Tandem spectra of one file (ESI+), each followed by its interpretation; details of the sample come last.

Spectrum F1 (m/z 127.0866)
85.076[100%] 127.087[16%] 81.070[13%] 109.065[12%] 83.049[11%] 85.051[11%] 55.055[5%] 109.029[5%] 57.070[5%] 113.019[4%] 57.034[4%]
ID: The ion is C6H11N2O+. Elutes at 7.7 min.
Assigned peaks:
- 55.055 C4H7+ (loss of C2H4N2O)
- 57.034 C3H5O+ (loss of C3H6N2)
- 57.070 C4H9+ (loss of C2H2N2O)
- 83.049 C5H7O+ (loss of CH4N2)
- 85.076 C4H9N2+ (loss of C2H2O)
- 127.087 C6H11N2O+ (precursor)

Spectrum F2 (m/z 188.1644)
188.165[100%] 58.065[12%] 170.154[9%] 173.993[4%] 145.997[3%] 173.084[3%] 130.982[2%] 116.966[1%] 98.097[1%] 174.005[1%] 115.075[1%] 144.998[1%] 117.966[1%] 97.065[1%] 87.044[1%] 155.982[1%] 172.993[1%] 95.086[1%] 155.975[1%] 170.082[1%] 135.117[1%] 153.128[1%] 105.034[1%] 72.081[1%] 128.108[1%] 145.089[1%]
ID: The ion is C10H22NO2+. Elutes at 2.8 min.
Assigned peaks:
- 58.065 C3H8N+ (loss of C7H14O2)
- 72.081 C4H10N+ (loss of C6H12O2)
- 87.044 C4H7O2+ (loss of C6H15N)
- 95.086 C7H11+ (loss of C3H11NO2)
- 97.065 C6H9O+ (loss of C4H13NO)
- 98.097 C6H12N+ (loss of C4H10O2)
- 115.075 C6H11O2+ (loss of C4H11N)
- 128.108 C7H14NO+ (loss of C3H8O)
- 135.117 C10H15+ (loss of 2 H2O + NH3)
- 153.128 C10H17O+ (loss of H2O + NH3)
- 170.154 C10H20NO+ (loss of H2O)
- 188.165 C10H22NO2+ (precursor)

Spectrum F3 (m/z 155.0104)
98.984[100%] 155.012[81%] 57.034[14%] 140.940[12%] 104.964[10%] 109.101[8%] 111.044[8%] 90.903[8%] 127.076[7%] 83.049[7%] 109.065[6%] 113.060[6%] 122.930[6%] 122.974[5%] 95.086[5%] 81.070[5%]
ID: The ion is C3H8O5P+. Elutes at 2.0 min.
Assigned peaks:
- 57.034 C3H5O+ (loss of H3PO4)
- 98.984 H4O4P+ (loss of C3H4O)
- 155.012 C3H8O5P+ (precursor)

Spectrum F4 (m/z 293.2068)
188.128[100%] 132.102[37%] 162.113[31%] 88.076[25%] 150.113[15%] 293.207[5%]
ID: Level 4: C13H28N2O5 | [M+H]+. Elutes at 2.4 min.
Assigned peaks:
- 88.076 C4H10NO+
- 132.102 C6H14NO2+ (loss of C7H15NO3)
- 150.113 C6H16NO3+ (loss of C7H13NO2)
- 162.113 C7H16NO3+ (loss of C6H13NO2)
- 188.128 C9H18NO3+ (loss of C4H11NO2)
- 293.207 C13H29N2O5+ (precursor)

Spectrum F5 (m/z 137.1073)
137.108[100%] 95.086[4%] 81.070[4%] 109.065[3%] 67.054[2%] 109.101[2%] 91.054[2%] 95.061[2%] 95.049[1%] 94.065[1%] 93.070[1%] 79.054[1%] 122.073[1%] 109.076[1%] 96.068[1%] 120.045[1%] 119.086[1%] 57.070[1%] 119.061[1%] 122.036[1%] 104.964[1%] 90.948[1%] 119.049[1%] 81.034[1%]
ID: The ion is C8H13N2+. Elutes at 3.5 min.
Assigned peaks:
- 57.070 C4H9+ (loss of C4H4N2)
- 67.054 C5H7+ (loss of C3H6N2)
- 79.054 C6H7+ (loss of C2H6N2)
- 81.070 C6H9+ (loss of C2H4N2)
- 91.054 C7H7+ (loss of CH6N2)
- 93.070 C7H9+ (loss of CH4N2)
- 94.065 C6H8N+ (loss of C2H5N)
- 95.061 C5H7N2+ (loss of C3H6)
- 95.086 C7H11+ (loss of CH2N2)
- 109.076 C6H9N2+ (loss of C2H4)
- 137.108 C8H13N2+ (precursor)

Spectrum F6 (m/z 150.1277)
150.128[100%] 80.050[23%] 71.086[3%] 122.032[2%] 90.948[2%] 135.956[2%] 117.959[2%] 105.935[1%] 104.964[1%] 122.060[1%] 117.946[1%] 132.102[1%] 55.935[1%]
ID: The ion is C10H16N+. Elutes at 7.8 min.
Chance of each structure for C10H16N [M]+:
- 1-pentylpyridin-1-ium, CCCCC[n+]1ccccc1 (0.16)
- 1-(3-methylbutyl)pyridin-1-ium, CC(C)CC[n+]1ccccc1 (0.11)
- 1-(2-methylbutyl)pyridin-1-ium, CCC(C)C[n+]1ccccc1 (0.04)
- other (0.69)
Assigned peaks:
- 71.086 C5H11+ (loss of C5H5N)
- 80.050 C5H6N+ (loss of C5H10)
- 150.128 C10H16N+ (precursor)

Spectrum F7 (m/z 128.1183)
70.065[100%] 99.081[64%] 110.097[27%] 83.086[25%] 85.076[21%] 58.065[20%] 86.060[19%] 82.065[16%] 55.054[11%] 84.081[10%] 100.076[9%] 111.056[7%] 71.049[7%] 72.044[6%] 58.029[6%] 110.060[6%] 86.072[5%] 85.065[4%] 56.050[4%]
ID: The ion is C6H14N3+. Elutes at 2.2 min.
Assigned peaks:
- 55.054 C4H7+ (loss of C2H7N3)
- 56.050 C3H6N+ (loss of C3H8N2)
- 58.065 C3H8N+ (loss of C3H6N2)
- 70.065 C4H8N+ (loss of C2H6N2)
- 82.065 C5H8N+ (loss of CH6N2)
- 84.081 C5H10N+ (loss of CH4N2)
- 85.076 C4H9N2+ (loss of C2H5N)
- 86.072 C3H8N3+ (loss of C3H6)

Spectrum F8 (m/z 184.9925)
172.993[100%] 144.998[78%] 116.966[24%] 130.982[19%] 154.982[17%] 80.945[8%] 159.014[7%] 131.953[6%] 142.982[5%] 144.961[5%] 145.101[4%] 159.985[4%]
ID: Level 4: C6H8Cl2FO+. Elutes at 1.2 min.
Assigned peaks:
- 116.966 C2H4Cl2F+ (loss of C4H4O)
- 130.982 C3H6Cl2F+ (loss of C3H2O)
- 142.982 C4H6Cl2F+ (loss of C2H2O)
- 144.961 C3H4Cl2FO+ (loss of C3H4)
- 154.982 C5H6Cl2F+ (loss of CH2O)

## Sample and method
Acquired on: Q Exactive HF
Sample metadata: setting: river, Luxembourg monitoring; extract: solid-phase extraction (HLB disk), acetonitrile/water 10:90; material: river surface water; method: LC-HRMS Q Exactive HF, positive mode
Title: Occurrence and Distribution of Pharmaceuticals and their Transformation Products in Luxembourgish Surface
